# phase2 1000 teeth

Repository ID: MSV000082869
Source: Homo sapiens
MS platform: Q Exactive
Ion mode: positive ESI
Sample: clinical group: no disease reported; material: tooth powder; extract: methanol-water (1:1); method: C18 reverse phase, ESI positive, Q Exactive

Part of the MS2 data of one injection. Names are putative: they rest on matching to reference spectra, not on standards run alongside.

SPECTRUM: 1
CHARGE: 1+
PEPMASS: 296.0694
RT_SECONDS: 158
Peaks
93.0336 <61> C6H5O+
93.0574 <56> C6H7N+•
94.0651 <31> C6H8N+
99.0553 <73> C4H7N2O+ from *Nc1cc(C)on1
108.0444 <221> C6H6NO+
124.0394 <16>
134.0600 <419> C8H8NO+ from *c1ccc(NC(C)=O)cc1
135.0678 <28>
136.0757 <308> C8H10NO+ from *c1ccc(NC(C)=O)cc1
146.0712 <81> C8H8N3+
147.0791 <48>
148.0865 <19> C8H10N3+
150.0550 <53> C8H8NO2+
152.0707 <45> C8H10NO2+
156.0114 <44> C6H6NO2S+
160.0870 <125> C9H10N3+
162.0661 <55> C8H8N3O+
174.0221 <27> C6H8NO3S+
176.0277 <35> C8H6N3S+
183.1490 <36>
188.0818 <277> C10H10N3O+
189.0895 <52> C10H11N3O+•
190.0975 <85> C10H12N3O+
194.0382 <161> C8H8N3OS+
198.0219 <498> C8H8NO3S+ from *S(=O)(=O)c1ccc(NC(C)=O)cc1
202.0963 <23>
214.0982 <16> C12H12N3O+ loss of H2O3S
216.0333 <17>
218.0383 <21> C10H8N3OS+ loss of C2H6O3
230.0930 <25> C12H12N3O2+ loss of H2O2S
236.0489 <87> C10H10N3O2S+ loss of C2H4O2
296.0695 <1000> C12H14N3O4S+ precursor
Result: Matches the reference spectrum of Acetyl-sulfamethoxazole. Formula C12H13N3O4S, ion [M+H]+, structure CC(=O)Nc1ccc(S(=O)(=O)Nc2cc(C)on2)cc1. Compound class: Benzene and substituted derivatives.

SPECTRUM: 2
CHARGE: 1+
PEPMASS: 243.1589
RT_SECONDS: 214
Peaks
79.0542 <45> C6H7+
81.0701 <345> C6H9+
83.0492 <321> C5H7O+
83.0857 <61> C6H11+
91.0543 <238> C7H7+
93.0698 <118> C7H9+
95.0855 <358> C7H11+
97.0648 <120> C6H9O+
97.1011 <47> C7H13+
105.0698 <194> C8H9+
107.0856 <47> C8H11+
109.0648 <54> C7H9O+
109.1009 <113> C8H13+
111.0804 <46> C7H11O+
118.0651 <221>
119.0854 <294> C9H11+
121.1011 <142> C9H13+
123.0804 <151> C8H11O+
123.1163 <64> C9H15+
133.1011 <241> C10H13+
135.1168 <72> C10H15+
137.1324 <133> C10H17+
143.0852 <43> C11H11+
144.0807 <291>
147.1165 <142> C11H15+ loss of C2H8O4
161.1087 <46>
161.1325 <1000> C12H17+ loss of CH6O4
171.1169 <203> C13H15+ loss of H8O4
179.1429 <627> C12H19O+ loss of CH2O2 + H2O
184.1119 <65>
189.1270 <384> C13H17O+ loss of 3 H2O
197.1539 <41> C12H21O2+ loss of CH2O2
198.1279 <56>
207.1385 <214> C13H19O2+ loss of 2 H2O
225.1493 <60> C13H21O3+ loss of H2O
226.1233 <222>
Result: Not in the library, but it fragments like Dodecanedioic acid (O=C(O)CCCCCCCCCCC(=O)O) offset by +12.0000 = +C. That gives C13H22O4 ([M+H]+). The formula is firmer than the structure.

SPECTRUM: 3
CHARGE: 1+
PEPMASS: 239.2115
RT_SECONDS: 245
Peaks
79.0544 <40> C6H7+
81.0700 <220> C6H9+
83.0855 <38>
85.0649 <83> C5H9O+
85.1011 <55> C6H13+
89.0596 <37>
93.0700 <138> C7H9+
95.0855 <273> C7H11+
97.0648 <85> C6H9O+
105.0334 <56> C7H5O+
105.0698 <55> C8H9+
107.0856 <155> C8H11+
109.1011 <159> C8H13+
110.0964 <51> C7H12N+
111.0804 <99> C7H11O+
113.0960 <53> C7H13O+
119.0856 <53> C9H11+
121.1011 <198> C9H13+
123.0805 <113> C8H11O+
123.1169 <50> C9H15+
124.1120 <167> C8H14N+
133.1011 <100>
135.1166 <105> C10H15+
137.0962 <53> C9H13O+
138.1277 <231> C9H16N+
152.1435 <110> C10H18N+ loss of C4H9NO
165.0550 <127>
175.1483 <42> C13H19+ loss of CH8N2O
177.1642 <44> C13H21+ loss of CH6N2O
194.1903 <1000> C13H24N+ loss of CH3NO
203.1787 <144>
204.1747 <56> C14H22N+ loss of H2O + NH3
221.1530 <120>
221.1879 <78>
222.1849 <96> C14H24NO+ loss of NH3
239.2107 <130> C14H27N2O+ precursor
Result: The ion is C14H27N2O+. Confidence 0.99.

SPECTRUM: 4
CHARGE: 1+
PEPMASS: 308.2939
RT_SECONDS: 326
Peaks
79.0542 <64> C6H7+
81.0700 <1000> C6H9+
83.0855 <381> C6H11+
85.1012 <60> C6H13+
91.0545 <64> C7H7+
93.0700 <182> C7H9+
95.0855 <887> C7H11+
97.1012 <390> C7H13+
100.0755 <66> C5H10NO+
105.0700 <159> C8H9+
107.0855 <251> C8H11+
109.1011 <583> C8H13+
111.0808 <66> C7H11O+
111.1173 <82> C8H15+
114.0914 <92> C6H12NO+
119.0855 <192> C9H11+
121.1011 <254> C9H13+
123.1168 <359> C9H15+
128.1070 <65> C7H14NO+
133.1013 <320> C10H13+
135.1167 <243> C10H15+
137.1322 <62> C10H17+
147.1168 <221> C11H15+
149.1330 <85> C11H17+
161.1324 <221> C12H17+
163.1474 <68> C12H19+
175.1479 <199>
177.1642 <58> C13H21+
189.1641 <52>
191.1796 <47> C14H23+
198.1847 <61> C12H24NO+
267.1561 <413>
273.2580 <607> C20H33+ loss of H2O + NH3
291.2338 <66>
291.2679 <723> C20H35O+ loss of NH3
308.2895 <464>
Result: The ion is C20H38NO+. Confidence 1.00.

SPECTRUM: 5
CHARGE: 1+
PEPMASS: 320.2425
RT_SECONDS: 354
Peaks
81.0702 <199> C6H9+
83.0860 <45> C6H11+
85.1010 <47> C6H13+
89.0233 <1000> C3H5O3+
93.0695 <41> C7H9+
95.0855 <229> C7H11+
96.0889 <96>
107.0704 <69> C4H11O3+
109.1011 <69> C8H13+
110.1048 <57>
111.1167 <48> C8H15+
123.1166 <53> C9H15+
145.0861 <533> C7H13O3+
302.2918 <89>
303.2173 <56> C16H31O5+ loss of NH3
Result: C16H34NO5+; most likely C16H30O5 as [M+NH4]+. No structure assigned. Confidence 0.77.

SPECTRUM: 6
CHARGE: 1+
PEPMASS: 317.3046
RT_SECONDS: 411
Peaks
80.9481 <199>
83.0857 <59> C6H11+
85.1013 <1000> C6H13+
90.9763 <46>
95.0861 <53> C7H11+
97.1013 <80> C7H13+
109.1009 <59> C8H13+
111.1167 <50> C8H15+
117.0909 <161> C6H13O2+
135.1010 <70> C6H15O3+
Result: C19H41O3+; most likely C19H40O3 as [M+H]+. No structure assigned. Confidence 0.91.
